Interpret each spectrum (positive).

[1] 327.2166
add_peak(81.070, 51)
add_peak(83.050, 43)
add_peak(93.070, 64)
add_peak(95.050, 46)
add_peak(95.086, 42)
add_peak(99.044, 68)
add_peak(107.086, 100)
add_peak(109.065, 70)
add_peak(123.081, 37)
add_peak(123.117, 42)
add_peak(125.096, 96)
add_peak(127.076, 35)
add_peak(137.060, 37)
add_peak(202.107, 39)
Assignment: Fragments: 109.065 C7H9O+, 107.086 C8H11+, 93.070 C7H9+, 81.070 C6H9+. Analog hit: FA 18:3;O2 | [M+H-H2O]+ | delta +34.0055 | +H2O2. That gives C18H31O5+. The scaffold is a hypothesis. tR 3.0 min.

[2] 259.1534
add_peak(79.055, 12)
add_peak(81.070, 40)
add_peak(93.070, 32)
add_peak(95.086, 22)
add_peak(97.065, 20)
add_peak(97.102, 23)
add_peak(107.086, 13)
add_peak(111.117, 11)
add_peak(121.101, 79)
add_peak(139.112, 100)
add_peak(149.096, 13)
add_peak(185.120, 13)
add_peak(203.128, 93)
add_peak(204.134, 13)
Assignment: Fragment formulas: 203.128 C10H19O4+, 139.112 C9H15O+, 121.101 C9H13+, 81.070 C6H9+. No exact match. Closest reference: 10-Methoxy-10-oxodecanoic acid, COC(=O)CCCCCCCCC(=O)O ([M+H]+ 217.1434), shifted by +42.0106 (+C2H2O). Ion C13H23O5+, neutral C13H22O5. The formula is firmer than the structure. tR 3.0 min.

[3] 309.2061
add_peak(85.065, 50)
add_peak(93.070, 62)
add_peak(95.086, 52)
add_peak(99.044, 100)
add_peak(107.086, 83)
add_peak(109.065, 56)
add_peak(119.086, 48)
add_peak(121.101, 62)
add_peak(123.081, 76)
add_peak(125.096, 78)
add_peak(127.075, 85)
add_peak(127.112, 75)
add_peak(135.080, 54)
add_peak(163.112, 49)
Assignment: The ion is C18H29O4+. tR 3.1 min.

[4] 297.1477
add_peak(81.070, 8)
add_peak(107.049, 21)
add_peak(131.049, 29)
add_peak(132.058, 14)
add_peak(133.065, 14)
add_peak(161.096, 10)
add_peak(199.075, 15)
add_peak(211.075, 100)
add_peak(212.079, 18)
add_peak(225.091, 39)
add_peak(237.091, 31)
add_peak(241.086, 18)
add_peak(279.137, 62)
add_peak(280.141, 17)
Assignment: Fragments: 279.137 C19H19O2+, 225.091 C15H13O2+, 211.075 C14H11O2+. The ion is C19H21O3+. tR 3.1 min.

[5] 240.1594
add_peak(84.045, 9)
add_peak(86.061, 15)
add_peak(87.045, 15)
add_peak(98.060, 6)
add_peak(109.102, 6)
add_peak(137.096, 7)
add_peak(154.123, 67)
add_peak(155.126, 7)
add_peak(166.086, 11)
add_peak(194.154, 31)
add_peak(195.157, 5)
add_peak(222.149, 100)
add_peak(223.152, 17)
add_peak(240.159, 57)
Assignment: Fragment formulas: 222.149 C13H20NO2+, 194.154 C12H20NO+, 166.086 C9H12NO2+, 154.123 C9H16NO+, 87.045 C4H7O2+, 86.061 C4H8NO+. The ion is C13H22NO3+. tR 3.1 min.

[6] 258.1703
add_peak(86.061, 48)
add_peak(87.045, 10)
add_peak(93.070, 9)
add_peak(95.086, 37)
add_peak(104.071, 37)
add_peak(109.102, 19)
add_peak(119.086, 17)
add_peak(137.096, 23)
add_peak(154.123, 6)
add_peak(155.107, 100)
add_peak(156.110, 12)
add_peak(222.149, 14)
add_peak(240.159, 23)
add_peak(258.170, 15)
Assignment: Fragment formulas: 155.107 C9H15O2+, 104.071 C4H10NO2+, 86.061 C4H8NO+. C13H24NO4+; most likely C13H23NO4 as [M+H]+. No structure assigned. tR 3.1 min.

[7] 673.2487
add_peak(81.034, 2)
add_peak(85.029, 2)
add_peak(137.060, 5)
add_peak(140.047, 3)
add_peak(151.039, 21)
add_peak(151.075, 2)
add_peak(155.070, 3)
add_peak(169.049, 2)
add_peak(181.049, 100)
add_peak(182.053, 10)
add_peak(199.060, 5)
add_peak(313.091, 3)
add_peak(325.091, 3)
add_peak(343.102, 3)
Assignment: The ion is C34H41O14+. tR 3.1 min.

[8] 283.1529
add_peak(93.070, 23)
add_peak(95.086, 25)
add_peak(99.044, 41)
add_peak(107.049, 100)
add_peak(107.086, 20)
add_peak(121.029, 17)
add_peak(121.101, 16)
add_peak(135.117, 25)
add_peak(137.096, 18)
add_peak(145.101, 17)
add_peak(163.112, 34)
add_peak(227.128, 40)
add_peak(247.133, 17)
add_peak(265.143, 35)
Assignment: C15H23O5+; most likely C15H22O5 as [M+H]+. No structure assigned. tR 3.2 min.

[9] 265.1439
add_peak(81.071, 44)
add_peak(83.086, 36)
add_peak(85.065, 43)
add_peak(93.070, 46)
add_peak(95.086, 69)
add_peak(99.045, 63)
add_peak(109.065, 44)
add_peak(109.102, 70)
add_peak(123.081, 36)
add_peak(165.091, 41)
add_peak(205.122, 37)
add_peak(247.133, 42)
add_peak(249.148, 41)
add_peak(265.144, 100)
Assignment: Assigned ions: 109.102 C8H13+, 109.065 C7H9O+, 99.045 C5H7O2+, 95.086 C7H11+, 93.070 C7H9+, 81.071 C6H9+. Ion formula probably C15H21O4+. tR 3.2 min.

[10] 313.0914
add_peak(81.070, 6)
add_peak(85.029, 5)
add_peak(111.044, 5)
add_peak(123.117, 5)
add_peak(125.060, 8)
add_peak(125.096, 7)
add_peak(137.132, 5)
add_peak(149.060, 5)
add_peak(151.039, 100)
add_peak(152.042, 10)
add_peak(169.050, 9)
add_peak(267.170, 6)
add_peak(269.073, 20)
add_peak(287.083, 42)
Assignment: Fragments: 169.050 C8H9O4+, 151.039 C8H7O3+, 125.060 C7H9O2+, 81.070 C6H9+. The ion is C14H17O8+. tR 3.2 min.

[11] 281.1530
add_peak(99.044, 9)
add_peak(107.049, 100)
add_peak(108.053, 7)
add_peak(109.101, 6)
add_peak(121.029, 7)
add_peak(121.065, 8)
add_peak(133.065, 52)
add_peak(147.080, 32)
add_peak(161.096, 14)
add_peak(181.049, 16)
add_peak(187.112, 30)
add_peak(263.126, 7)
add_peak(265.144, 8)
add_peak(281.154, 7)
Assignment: Peaks explained: 133.065 C9H9O+, 107.049 C7H7O+. The ion is C19H21O2+. tR 3.2 min.

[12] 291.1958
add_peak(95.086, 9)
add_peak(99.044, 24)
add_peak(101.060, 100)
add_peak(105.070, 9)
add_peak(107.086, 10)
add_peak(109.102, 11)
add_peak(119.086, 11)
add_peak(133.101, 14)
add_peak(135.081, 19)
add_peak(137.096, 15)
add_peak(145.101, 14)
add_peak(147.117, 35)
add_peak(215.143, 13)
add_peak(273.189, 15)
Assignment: Main product ions: 147.117 C11H15+, 101.060 C5H9O2+, 99.044 C5H7O2+. The ion is C18H27O3+. tR 3.2 min.

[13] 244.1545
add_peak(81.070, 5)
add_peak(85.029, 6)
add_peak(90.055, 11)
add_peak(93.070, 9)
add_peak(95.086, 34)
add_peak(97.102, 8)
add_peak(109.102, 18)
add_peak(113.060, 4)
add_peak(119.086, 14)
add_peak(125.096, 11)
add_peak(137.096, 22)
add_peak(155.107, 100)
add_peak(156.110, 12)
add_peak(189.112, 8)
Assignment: The ion is C12H22NO4+. tR 3.2 min.

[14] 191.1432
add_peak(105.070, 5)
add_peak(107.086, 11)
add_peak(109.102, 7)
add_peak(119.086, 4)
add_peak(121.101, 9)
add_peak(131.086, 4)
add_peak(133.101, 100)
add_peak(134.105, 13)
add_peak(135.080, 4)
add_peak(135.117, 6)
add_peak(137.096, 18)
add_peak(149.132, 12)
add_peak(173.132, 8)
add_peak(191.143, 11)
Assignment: Fragments: 173.132 C13H17+, 149.132 C11H17+, 137.096 C9H13O+, 121.101 C9H13+, 109.102 C8H13+, 107.086 C8H11+. The ion is C13H19O+. tR 3.2 min.
Structure candidates, most likely first: CC1=CC(=O)CC(C)(C)C1C=CC(C)O as [M+H-H2O]+: 0.04; 4-(2,6,6-Trimethylcyclohexa-1,3-dienyl)but-3-en-2-one, CC(=O)C=CC1=C(C)C=CCC1(C)C as [M+H]+: 0.04; CC(=O)C=CC1C(C)=CCC(O)C1(C)C as [M+H-H2O]+: 0.04; Megastigmatrienone, C=CC=CC1C(C)=CC(=O)CC1(C)C as [M+H]+: 0.03; something else: 0.85

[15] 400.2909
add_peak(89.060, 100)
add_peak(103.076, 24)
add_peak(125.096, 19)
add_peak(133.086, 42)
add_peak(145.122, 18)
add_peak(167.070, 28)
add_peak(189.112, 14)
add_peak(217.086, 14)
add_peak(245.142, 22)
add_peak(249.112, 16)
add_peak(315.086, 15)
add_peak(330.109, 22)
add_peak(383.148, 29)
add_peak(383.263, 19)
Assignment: Fragment formulas: 383.263 C18H39O8+, 189.112 C9H17O4+, 167.070 C9H11O3+, 145.122 C8H17O2+, 103.076 C5H11O2+, 89.060 C4H9O2+. C18H42NO8+; most likely C18H38O8 as [M+NH4]+. No structure assigned. tR 3.2 min.

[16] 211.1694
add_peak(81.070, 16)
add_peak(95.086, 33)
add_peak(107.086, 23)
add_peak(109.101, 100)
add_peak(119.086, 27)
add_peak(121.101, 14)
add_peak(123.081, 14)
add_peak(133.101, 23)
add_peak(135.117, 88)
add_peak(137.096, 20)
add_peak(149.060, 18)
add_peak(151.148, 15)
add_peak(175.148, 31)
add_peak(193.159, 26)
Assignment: The ion is C13H23O2+. tR 3.2 min.

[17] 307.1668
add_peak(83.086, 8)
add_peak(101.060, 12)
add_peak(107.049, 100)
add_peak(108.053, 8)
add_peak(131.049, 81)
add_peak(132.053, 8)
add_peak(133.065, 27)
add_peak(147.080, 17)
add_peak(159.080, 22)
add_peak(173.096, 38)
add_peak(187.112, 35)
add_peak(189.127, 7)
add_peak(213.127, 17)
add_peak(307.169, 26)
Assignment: The ion is C21H23O2+. tR 3.3 min.

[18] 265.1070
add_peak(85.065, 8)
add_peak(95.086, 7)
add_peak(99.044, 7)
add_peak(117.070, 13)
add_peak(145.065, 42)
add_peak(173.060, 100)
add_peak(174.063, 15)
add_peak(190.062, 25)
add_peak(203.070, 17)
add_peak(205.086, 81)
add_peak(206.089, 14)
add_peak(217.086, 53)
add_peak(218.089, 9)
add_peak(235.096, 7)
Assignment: Assigned ions: 217.086 C13H13O3+, 205.086 C12H13O3+, 173.060 C11H9O2+, 145.065 C10H9O+. The ion is C14H17O5+. tR 3.3 min.

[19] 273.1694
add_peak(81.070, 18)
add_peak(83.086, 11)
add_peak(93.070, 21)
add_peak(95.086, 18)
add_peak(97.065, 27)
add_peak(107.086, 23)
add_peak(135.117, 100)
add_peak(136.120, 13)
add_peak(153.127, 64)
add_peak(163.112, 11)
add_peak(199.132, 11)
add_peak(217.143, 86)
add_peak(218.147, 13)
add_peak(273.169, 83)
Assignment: Fragment formulas: 217.143 C11H21O4+, 135.117 C10H15+. The ion is C14H25O5+. tR 3.4 min.

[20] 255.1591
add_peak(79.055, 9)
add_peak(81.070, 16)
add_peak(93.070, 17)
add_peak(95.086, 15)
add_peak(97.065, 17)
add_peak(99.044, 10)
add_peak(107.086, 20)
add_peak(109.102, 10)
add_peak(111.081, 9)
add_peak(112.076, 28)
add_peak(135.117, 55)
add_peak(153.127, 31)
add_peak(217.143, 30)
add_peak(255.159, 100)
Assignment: Fragment formulas: 153.127 C10H17O+, 135.117 C10H15+. The ion is C14H23O4+. tR 3.4 min.

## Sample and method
Sample origin: Homo sapiens
Acquired on: Q Exactive
Study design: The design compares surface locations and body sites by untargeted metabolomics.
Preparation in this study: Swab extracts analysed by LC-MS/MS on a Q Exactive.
Material: skin swab
Data set: MS Human habitat Group 3
Accession: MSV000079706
